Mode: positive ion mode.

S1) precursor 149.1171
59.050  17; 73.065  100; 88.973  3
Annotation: Ion formula C7H17O3+; adduct and structure open. Observed at 19.8 min. Collision energy 35.
Chance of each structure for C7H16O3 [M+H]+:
- 1-(1-methoxypropan-2-yloxy)propan-2-ol, COCC(C)OCC(C)O: 0.18
- not listed: 0.82

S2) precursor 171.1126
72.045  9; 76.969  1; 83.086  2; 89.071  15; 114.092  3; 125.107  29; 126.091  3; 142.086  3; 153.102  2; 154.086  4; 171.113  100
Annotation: Ion formula C8H15N2O2+; adduct and structure open. Observed at 19.9 min. Collision energy 35.
Chance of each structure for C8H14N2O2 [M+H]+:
- 1,5-diazecane-2,6-dione, O=C1CCCCNC(=O)CCN1: 0.10
- not listed: 0.90

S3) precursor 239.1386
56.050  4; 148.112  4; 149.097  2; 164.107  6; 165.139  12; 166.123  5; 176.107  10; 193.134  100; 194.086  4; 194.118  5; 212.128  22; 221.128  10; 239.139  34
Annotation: Ion formula C12H19N2O3+; adduct and structure open. Likely class: Carboxylic acids and derivatives. Observed at 19.3 min. Collision energy 35.
Chance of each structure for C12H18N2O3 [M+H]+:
- O=C(O)C1C2CNCC(C2)C2CCCC(=O)N21: 0.04
- 2-amino-6-(2-formyl-5-methylpyrrol-1-yl)hexanoic acid, Cc1ccc(C=O)n1CCCCC(N)C(=O)O (in silico): 0.04
- O=C(O)C1CC2(CN1)CC1(CCCC1)NC2=O: 0.03
- not listed: 0.89

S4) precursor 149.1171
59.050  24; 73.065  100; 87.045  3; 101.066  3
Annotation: Likely formula C7H16O3 ([M+H]+, ion C7H17O3+). Observed at 19.4 min. Collision energy 35.

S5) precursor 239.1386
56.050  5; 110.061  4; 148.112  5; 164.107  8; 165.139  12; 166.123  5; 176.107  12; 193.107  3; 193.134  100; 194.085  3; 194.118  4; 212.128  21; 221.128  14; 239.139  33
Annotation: Ion formula C12H19N2O3+; adduct and structure open. Observed at 20.1 min. Collision energy 35.
Chance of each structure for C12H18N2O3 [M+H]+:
- O=C(O)C1C2CNCC(C2)C2CCCC(=O)N21: 0.04
- 2-amino-6-(2-formyl-5-methylpyrrol-1-yl)hexanoic acid, Cc1ccc(C=O)n1CCCCC(N)C(=O)O (in silico): 0.04
- O=C(O)C1CC2(CN1)CC1(CCCC1)NC2=O: 0.03
- not listed: 0.89

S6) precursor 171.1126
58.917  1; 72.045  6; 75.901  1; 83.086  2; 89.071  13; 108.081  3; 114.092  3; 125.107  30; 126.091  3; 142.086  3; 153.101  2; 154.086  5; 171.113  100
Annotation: Ion formula C8H15N2O2+; adduct and structure open. Observed at 19.5 min. Collision energy 35.
Chance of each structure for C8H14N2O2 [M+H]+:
- 1,5-diazecane-2,6-dione, O=C1CCCCNC(=O)CCN1: 0.10
- not listed: 0.90

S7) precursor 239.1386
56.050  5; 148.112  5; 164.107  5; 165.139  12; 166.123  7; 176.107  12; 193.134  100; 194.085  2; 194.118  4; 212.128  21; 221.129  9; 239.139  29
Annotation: Ion formula C12H19N2O3+; adduct and structure open. Observed at 19.7 min. Collision energy 35.
Chance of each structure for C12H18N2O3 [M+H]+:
- O=C(O)C1C2CNCC(C2)C2CCCC(=O)N21: 0.04
- 2-amino-6-(2-formyl-5-methylpyrrol-1-yl)hexanoic acid, Cc1ccc(C=O)n1CCCCC(N)C(=O)O (in silico): 0.04
- O=C(O)C1CC2(CN1)CC1(CCCC1)NC2=O: 0.03
- not listed: 0.89

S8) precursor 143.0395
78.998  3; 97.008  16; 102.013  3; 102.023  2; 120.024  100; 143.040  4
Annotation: Unknown. Observed at 19.3 min. Collision energy 35.

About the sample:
Organism or sample type: Mus musculus
Instrument: Thermo Q Exactive Orbitrap
Study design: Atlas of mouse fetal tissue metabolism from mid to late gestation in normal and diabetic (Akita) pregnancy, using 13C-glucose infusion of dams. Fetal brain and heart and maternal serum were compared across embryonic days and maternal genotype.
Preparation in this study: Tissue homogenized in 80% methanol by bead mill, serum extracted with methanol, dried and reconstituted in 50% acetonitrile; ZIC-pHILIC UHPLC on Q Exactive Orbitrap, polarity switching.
Health: normal pregnancy (euglycemic)
Material: fetal brain
Treatment: 13C-glucose infusion of dam for 3 hours
Genotype: wild type dam
Time: embryonic day 10
Project: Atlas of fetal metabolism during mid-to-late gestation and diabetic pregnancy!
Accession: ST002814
